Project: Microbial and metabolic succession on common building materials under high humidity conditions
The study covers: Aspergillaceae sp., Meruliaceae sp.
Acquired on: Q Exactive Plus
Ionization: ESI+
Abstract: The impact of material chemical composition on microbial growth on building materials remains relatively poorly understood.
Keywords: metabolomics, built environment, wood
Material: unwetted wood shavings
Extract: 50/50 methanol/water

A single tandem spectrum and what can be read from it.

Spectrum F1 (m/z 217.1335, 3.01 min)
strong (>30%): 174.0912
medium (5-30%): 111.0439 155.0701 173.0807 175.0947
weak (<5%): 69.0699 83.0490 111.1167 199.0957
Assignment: Likely formula C13H16N2O ([M+H]+, ion C13H17N2O+). Estimated probability 0.98.
Peaks:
m/z 69.0699 C5H9+
m/z 174.0912 C11H12NO+ (loss of C2H5N)
